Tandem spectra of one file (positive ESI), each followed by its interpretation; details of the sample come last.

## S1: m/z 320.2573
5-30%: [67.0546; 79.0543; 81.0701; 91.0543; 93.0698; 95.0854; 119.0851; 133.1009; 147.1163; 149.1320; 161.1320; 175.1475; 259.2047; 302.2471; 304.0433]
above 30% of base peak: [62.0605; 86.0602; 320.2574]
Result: N-acylethanolamine; NAE 18:4; C20H33NO2; [M+H]+. The chain is known only by its carbons and double bonds. Eluted at 12.7 min.
Annotated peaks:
  320.2574 = C20H34NO2+ precursor
  302.2471 = C20H32NO+ loss of H2O
  259.2047 = C18H27O+ loss of C2H7NO
  175.1475 = C13H19+ loss of C7H15NO2
  161.1320 = C12H17+ loss of C8H17NO2
  149.1320 = C11H17+ loss of C9H17NO2
  147.1163 = C11H15+ loss of C9H19NO2
  133.1009 = C10H13+ loss of C10H21NO2
  119.0851 = C9H11+
  95.0854 = C7H11+
  93.0698 = C7H9+
  91.0543 = C7H7+
  86.0602 = C4H8NO+
  81.0701 = C6H9+
  79.0543 = C6H7+
  67.0546 = C5H7+
  62.0605 = C2H8NO+

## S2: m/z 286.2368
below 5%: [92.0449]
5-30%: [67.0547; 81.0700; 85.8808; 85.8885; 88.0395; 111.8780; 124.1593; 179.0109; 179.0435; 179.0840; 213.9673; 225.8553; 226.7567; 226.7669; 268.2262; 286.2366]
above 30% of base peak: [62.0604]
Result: C16H32NO3+; most likely C16H31NO3 as [M+H]+. No structure assigned. Eluted at 13.1 min.
Candidates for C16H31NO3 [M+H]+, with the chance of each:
  CCCCCCCC(=O)CCCCCC(=O)NCCO (in silico): 9%
  CCCCC(=O)CCCCCCCCC(=O)NCCO (in silico): 6%
  2-decyl-N-(2-hydroxyethyl)oxetane-2-carboxamide, CCCCCCCCCCC1(C(=O)NCCO)CCO1: 4%
  something else: 81%
Annotated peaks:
  286.2366 = C16H32NO3+ precursor
  268.2262 = C16H30NO2+ loss of H2O
  88.0395 = C3H6NO2+ loss of C13H26O
  81.0700 = C6H9+
  67.0547 = C5H7+
  62.0604 = C2H8NO+

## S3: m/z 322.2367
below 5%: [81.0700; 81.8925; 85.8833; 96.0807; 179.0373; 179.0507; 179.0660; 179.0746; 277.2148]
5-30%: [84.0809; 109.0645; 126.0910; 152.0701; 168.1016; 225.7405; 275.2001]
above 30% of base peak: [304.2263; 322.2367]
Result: The ion is C19H32NO3+. Eluted at 12.8 min.
Annotated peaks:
  322.2367 = C19H32NO3+ precursor
  304.2263 = C19H30NO2+ loss of H2O
  277.2148 = C18H29O2+ loss of CH3NO
  275.2001 = C18H27O2+ loss of CH5NO
  168.1016 = C9H14NO2+ loss of C10H18O
  152.0701 = C8H10NO2+ loss of C11H22O
  126.0910 = C7H12NO+ loss of C12H20O2
  109.0645 = C7H9O+
  96.0807 = C6H10N+
  84.0809 = C5H10N+
  81.0700 = C6H9+

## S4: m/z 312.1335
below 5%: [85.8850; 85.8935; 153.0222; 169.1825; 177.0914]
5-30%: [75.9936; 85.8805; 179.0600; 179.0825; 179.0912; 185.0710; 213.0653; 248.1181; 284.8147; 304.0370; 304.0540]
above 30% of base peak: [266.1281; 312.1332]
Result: C17H18N3O3+; most likely C17H17N3O3 as [M+H]+. No structure assigned. Eluted at 12.9 min.
Candidates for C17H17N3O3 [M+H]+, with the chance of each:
  CC(C)C(NC(=O)c1cc2c(cn1)[nH]c1ccccc12)C(=O)O: 31%
  CC(C)C(NC(=O)c1nccc2c1[nH]c1ccccc12)C(=O)O (in silico): 9%
  something else: 60%
Annotated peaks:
  312.1332 = C17H18N3O3+ precursor
  266.1281 = C16H16N3O+ loss of CH2O2
  248.1181 = C16H14N3+ loss of CH2O2 + H2O
  213.0653 = C12H9N2O2+ loss of C5H9NO
  185.0710 = C11H9N2O+ loss of C6H9NO2
  179.0600 = C12H7N2+ loss of C5H11NO3
  177.0914 = C11H13O2+ loss of C6H5N3O

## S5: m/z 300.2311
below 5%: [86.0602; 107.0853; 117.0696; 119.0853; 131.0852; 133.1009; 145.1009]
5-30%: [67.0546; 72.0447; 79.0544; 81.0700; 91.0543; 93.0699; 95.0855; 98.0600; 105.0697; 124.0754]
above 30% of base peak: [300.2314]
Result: The ion is C20H30NO+. Eluted at 12.5 min.
Annotated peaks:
  300.2314 = C20H30NO+ precursor
  145.1009 = C11H13+ loss of C9H17NO
  133.1009 = C10H13+ loss of C10H17NO
  131.0852 = C10H11+ loss of C10H19NO
  124.0754 = C7H10NO+ loss of C13H20
  119.0853 = C9H11+ loss of C11H19NO
  117.0696 = C9H9+ loss of C11H21NO
  107.0853 = C8H11+ loss of C12H19NO
  105.0697 = C8H9+ loss of C12H21NO
  98.0600 = C5H8NO+
  95.0855 = C7H11+
  93.0699 = C7H9+
  91.0543 = C7H7+
  86.0602 = C4H8NO+
  81.0700 = C6H9+
  79.0544 = C6H7+
  72.0447 = C3H6NO+
  67.0546 = C5H7+

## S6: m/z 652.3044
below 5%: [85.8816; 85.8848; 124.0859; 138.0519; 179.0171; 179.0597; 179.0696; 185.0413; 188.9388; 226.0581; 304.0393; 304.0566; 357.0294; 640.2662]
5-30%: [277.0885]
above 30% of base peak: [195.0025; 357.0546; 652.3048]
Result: No confident match or formula. Eluted at 12.5 min.

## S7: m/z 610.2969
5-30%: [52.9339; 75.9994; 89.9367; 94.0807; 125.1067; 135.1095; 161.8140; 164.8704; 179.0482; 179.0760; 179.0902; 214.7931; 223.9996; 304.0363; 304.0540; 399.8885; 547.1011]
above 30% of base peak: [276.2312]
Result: No confident match or formula. Eluted at 12.4 min.

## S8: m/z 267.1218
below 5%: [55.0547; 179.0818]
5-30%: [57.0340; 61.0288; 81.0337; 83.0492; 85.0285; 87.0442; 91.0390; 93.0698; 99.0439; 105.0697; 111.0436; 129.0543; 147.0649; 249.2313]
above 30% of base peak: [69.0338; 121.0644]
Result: The ion is C14H19O5+. Eluted at 12.6 min.
Candidates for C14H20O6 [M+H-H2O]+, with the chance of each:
  Cc1ccc(C2OC(CO)C(O)C(C(O)CO)O2)cc1: 6%
  Cc1ccc(C2OCC(O)C(C(O)C(O)CO)O2)cc1: 6%
  something else: 88%
Annotated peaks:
  147.0649 = C6H11O4+ loss of C8H8O
  129.0543 = C6H9O3+ loss of C8H10O2
  121.0644 = C8H9O+ loss of C6H10O4
  111.0436 = C6H7O2+ loss of C8H12O3
  105.0697 = C8H9+ loss of C6H10O5
  99.0439 = C5H7O2+ loss of C9H12O3
  93.0698 = C7H9+ loss of C7H10O5
  91.0390 = C3H7O3+ loss of C11H12O2
  87.0442 = C4H7O2+ loss of C10H12O3
  85.0285 = C4H5O2+ loss of C10H14O3
  83.0492 = C5H7O+ loss of C9H12O4
  81.0337 = C5H5O+ loss of C9H14O4
  69.0338 = C4H5O+ loss of C10H14O4
  61.0288 = C2H5O2+
  57.0340 = C3H5O+
  55.0547 = C4H7+

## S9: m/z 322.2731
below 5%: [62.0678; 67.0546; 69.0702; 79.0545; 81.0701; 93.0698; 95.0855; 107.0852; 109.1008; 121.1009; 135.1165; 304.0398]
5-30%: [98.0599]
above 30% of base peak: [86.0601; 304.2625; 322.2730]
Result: The ion is C20H36NO2+. Eluted at 13.1 min.
Annotated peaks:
  322.2730 = C20H36NO2+ precursor
  304.2625 = C20H34NO+ loss of H2O
  107.0852 = C8H11+
  98.0599 = C5H8NO+
  93.0698 = C7H9+
  86.0601 = C4H8NO+
  81.0701 = C6H9+
  67.0546 = C5H7+

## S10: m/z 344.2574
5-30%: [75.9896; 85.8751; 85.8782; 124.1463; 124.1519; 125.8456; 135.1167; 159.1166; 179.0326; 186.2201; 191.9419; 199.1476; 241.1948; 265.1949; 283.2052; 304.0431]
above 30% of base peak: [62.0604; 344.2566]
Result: Level 3: NAE 20:6 | C22H33NO2 | [M+H]+. Eluted at 13.1 min.
Annotated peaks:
  344.2566 = C22H34NO2+ precursor
  283.2052 = C20H27O+ loss of C2H7NO
  265.1949 = C20H25+ loss of C2H9NO2
  241.1948 = C18H25+ loss of C4H9NO2
  199.1476 = C15H19+ loss of C7H15NO2
  159.1166 = C12H15+ loss of C10H19NO2
  135.1167 = C10H15+
  62.0604 = C2H8NO+

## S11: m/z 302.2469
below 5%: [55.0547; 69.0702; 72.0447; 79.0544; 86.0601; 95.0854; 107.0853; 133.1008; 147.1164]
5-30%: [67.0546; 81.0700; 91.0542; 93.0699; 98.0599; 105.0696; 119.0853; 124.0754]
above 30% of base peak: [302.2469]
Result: The ion is C20H32NO+. Eluted at 13.1 min.
Annotated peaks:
  302.2469 = C20H32NO+ precursor
  147.1164 = C11H15+ loss of C9H17NO
  133.1008 = C10H13+ loss of C10H19NO
  124.0754 = C7H10NO+ loss of C13H22
  119.0853 = C9H11+ loss of C11H21NO
  107.0853 = C8H11+ loss of C12H21NO
  105.0696 = C8H9+ loss of C12H23NO
  98.0599 = C5H8NO+
  95.0854 = C7H11+
  93.0699 = C7H9+
  91.0542 = C7H7+
  86.0601 = C4H8NO+
  81.0700 = C6H9+
  79.0544 = C6H7+
  72.0447 = C3H6NO+
  69.0702 = C5H9+
  67.0546 = C5H7+
  55.0547 = C4H7+

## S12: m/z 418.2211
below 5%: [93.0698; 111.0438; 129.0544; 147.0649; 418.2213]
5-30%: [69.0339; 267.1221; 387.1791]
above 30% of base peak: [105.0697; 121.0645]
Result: Not annotated. Eluted at 12.6 min.

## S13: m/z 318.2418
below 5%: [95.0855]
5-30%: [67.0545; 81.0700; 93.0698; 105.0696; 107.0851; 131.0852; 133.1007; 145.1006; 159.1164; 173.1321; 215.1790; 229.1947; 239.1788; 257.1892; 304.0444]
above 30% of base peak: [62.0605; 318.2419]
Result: [M+H]+ of NAE 18:5, C20H31NO2 (rule-based lipid annotation). The chain is known only by its carbons and double bonds. Eluted at 12.5 min.
Annotated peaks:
  318.2419 = C20H32NO2+ precursor
  257.1892 = C18H25O+ loss of C2H7NO
  239.1788 = C18H23+ loss of C2H9NO2
  229.1947 = C17H25+ loss of C3H7NO2
  215.1790 = C16H23+ loss of C4H9NO2
  173.1321 = C13H17+ loss of C7H15NO2
  159.1164 = C12H15+ loss of C8H17NO2
  145.1006 = C11H13+ loss of C9H19NO2
  133.1007 = C10H13+ loss of C10H19NO2
  131.0852 = C10H11+ loss of C10H21NO2
  107.0851 = C8H11+
  105.0696 = C8H9+
  95.0855 = C7H11+
  93.0698 = C7H9+
  81.0700 = C6H9+
  67.0545 = C5H7+
  62.0605 = C2H8NO+

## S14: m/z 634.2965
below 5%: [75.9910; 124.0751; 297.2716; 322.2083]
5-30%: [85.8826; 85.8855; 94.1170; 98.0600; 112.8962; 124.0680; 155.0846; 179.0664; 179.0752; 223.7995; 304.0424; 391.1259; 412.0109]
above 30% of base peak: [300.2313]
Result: Not annotated. Eluted at 12.5 min.

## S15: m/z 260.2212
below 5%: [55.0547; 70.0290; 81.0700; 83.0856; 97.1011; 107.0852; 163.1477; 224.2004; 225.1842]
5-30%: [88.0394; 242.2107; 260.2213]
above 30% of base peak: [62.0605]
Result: C14H30NO3+; most likely C14H29NO3 as [M+H]+. No structure assigned. Eluted at 12.4 min.
Candidates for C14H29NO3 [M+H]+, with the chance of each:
  O=C(CCCCCCCCCCCO)NCCO (in silico): 6%
  CCCCCCCCCC(O)CC(=O)NCCO (in silico): 5%
  something else: 89%
Annotated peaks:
  260.2213 = C14H30NO3+ precursor
  242.2107 = C14H28NO2+ loss of H2O
  88.0394 = C3H6NO2+ loss of C11H24O
  83.0856 = C6H11+ loss of C8H19NO3
  62.0605 = C2H8NO+ loss of C12H22O2

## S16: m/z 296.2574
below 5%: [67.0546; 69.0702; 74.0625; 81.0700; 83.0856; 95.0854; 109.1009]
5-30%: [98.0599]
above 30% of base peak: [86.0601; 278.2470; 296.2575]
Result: The ion is C18H34NO2+. Eluted at 12.5 min.
Annotated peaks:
  296.2575 = C18H34NO2+ precursor
  278.2470 = C18H32NO+ loss of H2O
  98.0599 = C5H8NO+ loss of C13H26O
  95.0854 = C7H11+
  86.0601 = C4H8NO+
  81.0700 = C6H9+
  69.0702 = C5H9+

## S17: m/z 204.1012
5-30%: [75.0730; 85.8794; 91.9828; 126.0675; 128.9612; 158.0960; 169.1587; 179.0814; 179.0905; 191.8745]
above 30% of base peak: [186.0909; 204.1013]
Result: C12H14NO2+; most likely C12H13NO2 as [M+H]+. No structure assigned. Eluted at 12.6 min.
Candidates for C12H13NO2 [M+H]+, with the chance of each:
  Indole-3-butyric acid, O=C(O)CCCc1c[nH]c2ccccc12: 35%
  something else: 65%
Annotated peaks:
  204.1013 = C12H14NO2+ precursor
  186.0909 = C12H12NO+ loss of H2O
  158.0960 = C11H12N+ loss of CH2O2

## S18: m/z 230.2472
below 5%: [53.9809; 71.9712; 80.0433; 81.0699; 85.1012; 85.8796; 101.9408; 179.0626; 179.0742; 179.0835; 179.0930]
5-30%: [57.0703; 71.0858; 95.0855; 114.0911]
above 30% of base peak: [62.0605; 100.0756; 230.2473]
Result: C14H32NO+; most likely C14H31NO as [M+H]+. No structure assigned. Eluted at 13.0 min.
Annotated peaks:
  230.2473 = C14H32NO+ precursor
  95.0855 = C7H11+ loss of C7H21NO
  71.0858 = C5H11+ loss of C9H21NO
  62.0605 = C2H8NO+ loss of C12H24
  57.0703 = C4H9+ loss of C10H23NO

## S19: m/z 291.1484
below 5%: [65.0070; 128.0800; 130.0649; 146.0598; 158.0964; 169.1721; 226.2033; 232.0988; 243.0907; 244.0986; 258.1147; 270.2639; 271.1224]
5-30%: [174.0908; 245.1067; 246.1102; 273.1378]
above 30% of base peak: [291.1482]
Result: C19H19N2O+; most likely C19H18N2O as [M+H]+. No structure assigned. Eluted at 12.4 min.
Candidates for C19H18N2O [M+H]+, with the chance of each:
  OCCCc1c(-c2c[nH]c3ccccc23)[nH]c2ccccc12 (in silico): 9%
  (7-ethyl-1H-indol-3-yl)-(1H-indol-3-yl)methanol, CCc1cccc2c(C(O)c3c[nH]c4ccccc34)c[nH]c12: 3%
  something else: 88%
Annotated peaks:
  291.1482 = C19H19N2O+ precursor
  273.1378 = C19H17N2+ loss of H2O
  245.1067 = C17H13N2+ loss of C2H6O
  244.0986 = C17H12N2+•
  243.0907 = C17H11N2+ loss of C2H8O
  232.0988 = C16H12N2+•
  174.0908 = C11H12NO+ loss of C8H7N
  158.0964 = C11H12N+ loss of C8H7NO
  146.0598 = C9H8NO+ loss of C10H11N
  130.0649 = C9H8N+ loss of C10H11NO

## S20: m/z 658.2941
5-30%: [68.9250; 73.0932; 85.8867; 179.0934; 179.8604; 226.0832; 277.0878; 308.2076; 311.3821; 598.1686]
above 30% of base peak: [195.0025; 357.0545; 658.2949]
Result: No confident match or formula. Eluted at 12.7 min.

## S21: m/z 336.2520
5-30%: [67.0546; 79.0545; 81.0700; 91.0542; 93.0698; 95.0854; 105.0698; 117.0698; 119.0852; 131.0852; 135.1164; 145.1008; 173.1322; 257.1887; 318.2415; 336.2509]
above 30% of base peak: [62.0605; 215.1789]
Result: The ion is C20H34NO3+. Eluted at 12.5 min.
Annotated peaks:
  336.2509 = C20H34NO3+ precursor
  318.2415 = C20H32NO2+ loss of H2O
  257.1887 = C18H25O+ loss of C2H9NO2
  215.1789 = C16H23+ loss of C4H11NO3
  173.1322 = C13H17+ loss of C7H17NO3
  145.1008 = C11H13+ loss of C9H21NO3
  135.1164 = C10H15+
  131.0852 = C10H11+
  119.0852 = C9H11+
  117.0698 = C9H9+
  105.0698 = C8H9+
  95.0854 = C7H11+
  93.0698 = C7H9+
  91.0542 = C7H7+
  81.0700 = C6H9+
  79.0545 = C6H7+
  67.0546 = C5H7+
  62.0605 = C2H8NO+

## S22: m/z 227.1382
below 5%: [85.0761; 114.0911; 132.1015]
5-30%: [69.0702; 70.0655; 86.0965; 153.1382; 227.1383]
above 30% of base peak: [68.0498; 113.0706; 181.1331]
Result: C11H19N2O3+; most likely C11H18N2O3 as [M+H]+. No structure assigned. Likely class: Carboxylic acids and derivatives. Eluted at 12.6 min.
Annotated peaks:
  227.1383 = C11H19N2O3+ precursor
  181.1331 = C10H17N2O+ loss of CH2O2
  153.1382 = C9H17N2+ loss of C2H2O3
  113.0706 = C5H9N2O+ loss of C6H10O2
  86.0965 = C5H12N+ loss of C6H7NO3
  70.0655 = C4H8N+ loss of C7H11NO3
  69.0702 = C5H9+ loss of C6H10N2O3
  68.0498 = C4H6N+ loss of C7H13NO3

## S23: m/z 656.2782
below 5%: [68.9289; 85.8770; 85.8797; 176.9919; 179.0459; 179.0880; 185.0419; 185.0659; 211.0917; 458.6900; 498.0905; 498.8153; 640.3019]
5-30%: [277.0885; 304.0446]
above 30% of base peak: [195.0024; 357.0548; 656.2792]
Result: Unknown. Eluted at 12.5 min.

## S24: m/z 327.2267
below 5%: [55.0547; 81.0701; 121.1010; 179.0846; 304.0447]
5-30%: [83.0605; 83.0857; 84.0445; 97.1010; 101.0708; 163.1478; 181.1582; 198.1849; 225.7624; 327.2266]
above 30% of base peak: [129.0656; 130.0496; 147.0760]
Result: The ion is C17H31N2O4+. Eluted at 12.5 min.
Annotated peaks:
  327.2266 = C17H31N2O4+ precursor
  198.1849 = C12H24NO+ loss of C5H7NO3
  181.1582 = C12H21O+ loss of C5H10N2O3
  179.0846 = C14H11+ loss of C3H20N2O4
  163.1478 = C12H19+ loss of C5H12N2O4
  147.0760 = C5H11N2O3+ loss of C12H20O
  130.0496 = C5H8NO3+ loss of C12H23NO
  129.0656 = C5H9N2O2+ loss of C12H22O2
  121.1010 = C9H13+
  101.0708 = C4H9N2O+
  97.1010 = C7H13+
  84.0445 = C4H6NO+
  83.0857 = C6H11+
  83.0605 = C4H7N2+
  81.0701 = C6H9+
  55.0547 = C4H7+

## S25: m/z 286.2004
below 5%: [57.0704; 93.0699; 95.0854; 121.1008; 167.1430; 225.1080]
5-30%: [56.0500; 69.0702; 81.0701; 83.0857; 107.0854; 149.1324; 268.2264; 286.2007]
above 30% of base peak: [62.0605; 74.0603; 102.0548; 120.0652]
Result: The ion is C15H28NO4+. Eluted at 12.4 min.
Annotated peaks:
  286.2007 = C15H28NO4+ precursor
  149.1324 = C11H17+ loss of C4H11NO4
  121.1008 = C9H13+ loss of C6H15NO4
  120.0652 = C4H10NO3+ loss of C11H18O
  107.0854 = C8H11+ loss of C7H17NO4
  102.0548 = C4H8NO2+ loss of C11H20O2
  95.0854 = C7H11+ loss of C8H17NO4
  93.0699 = C7H9+ loss of C8H19NO4
  83.0857 = C6H11+
  81.0701 = C6H9+
  74.0603 = C3H8NO+
  69.0702 = C5H9+
  62.0605 = C2H8NO+
  56.0500 = C3H6N+

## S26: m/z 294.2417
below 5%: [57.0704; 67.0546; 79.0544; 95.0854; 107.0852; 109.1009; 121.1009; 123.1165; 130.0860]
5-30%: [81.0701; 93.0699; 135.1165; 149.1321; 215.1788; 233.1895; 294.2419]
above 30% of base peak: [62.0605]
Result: Level 3: NAE 16:3 | C18H31NO2 | [M+H]+. Eluted at 12.5 min.
Annotated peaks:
  294.2419 = C18H32NO2+ precursor
  233.1895 = C16H25O+ loss of C2H7NO
  215.1788 = C16H23+ loss of C2H9NO2
  149.1321 = C11H17+ loss of C7H15NO2
  135.1165 = C10H15+ loss of C8H17NO2
  121.1009 = C9H13+ loss of C9H19NO2
  93.0699 = C7H9+
  81.0701 = C6H9+
  62.0605 = C2H8NO+

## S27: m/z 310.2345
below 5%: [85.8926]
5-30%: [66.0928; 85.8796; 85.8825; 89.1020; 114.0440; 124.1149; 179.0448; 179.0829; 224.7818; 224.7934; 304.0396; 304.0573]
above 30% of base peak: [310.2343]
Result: Not annotated. Eluted at 13.0 min.

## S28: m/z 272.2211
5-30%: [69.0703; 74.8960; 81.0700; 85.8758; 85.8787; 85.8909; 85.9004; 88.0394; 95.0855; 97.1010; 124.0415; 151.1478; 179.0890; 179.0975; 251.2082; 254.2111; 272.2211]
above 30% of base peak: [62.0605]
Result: C15H30NO3+; most likely C15H29NO3 as [M+H]+. No structure assigned. Eluted at 12.4 min.
Annotated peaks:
  272.2211 = C15H30NO3+ precursor
  254.2111 = C15H28NO2+ loss of H2O
  151.1478 = C11H19+ loss of C4H11NO3
  97.1010 = C7H13+ loss of C8H17NO3
  95.0855 = C7H11+ loss of C8H19NO3
  88.0394 = C3H6NO2+ loss of C12H24O
  81.0700 = C6H9+ loss of C9H21NO3
  69.0703 = C5H9+
  62.0605 = C2H8NO+

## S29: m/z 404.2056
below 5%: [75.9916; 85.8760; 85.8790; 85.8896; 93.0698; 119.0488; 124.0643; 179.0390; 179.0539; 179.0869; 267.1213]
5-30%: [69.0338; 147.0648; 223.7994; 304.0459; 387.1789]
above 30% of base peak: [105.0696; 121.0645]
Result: C22H30NO6+; most likely C22H26O6 as [M+NH4]+. No structure assigned. Eluted at 12.6 min.
Candidates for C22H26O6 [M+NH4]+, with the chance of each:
  Cc1ccc(C2OC3COC(c4ccc(C)cc4)OC3C(C(O)CO)O2)cc1: 47%
  Cc1ccc(C2OCC(C(O)C(O)C3COC(c4ccc(C)cc4)O3)O2)cc1: 9%
  Cc1ccccc1C1OC2COC(c3ccccc3C)OC2C(C(O)CO)O1: 4%
  Cc1ccc(C2OCC(C3OC(c4ccc(C)cc4)OC3C(O)CO)O2)cc1: 3%
  something else: 37%
Annotated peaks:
  387.1789 = C22H27O6+ loss of NH3
  267.1213 = C14H19O5+ loss of C8H11NO
  147.0648 = C6H11O4+
  121.0645 = C8H9O+
  119.0488 = C8H7O+
  105.0696 = C8H9+
  69.0338 = C4H5O+

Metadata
Study design: Untargeted comparative metabolomics of C. elegans wild type and hacl-1 alpha-oxidation mutants, including citronellic acid supplementation and cyclopropane-lipid-deficient bacterial diet. These runs are pooled samples used for MS/MS acquisition.
Sample metadata: run type: pooled QC; method: positive ionization, MS/MS, C18 HPLC-HRMS
Dataset: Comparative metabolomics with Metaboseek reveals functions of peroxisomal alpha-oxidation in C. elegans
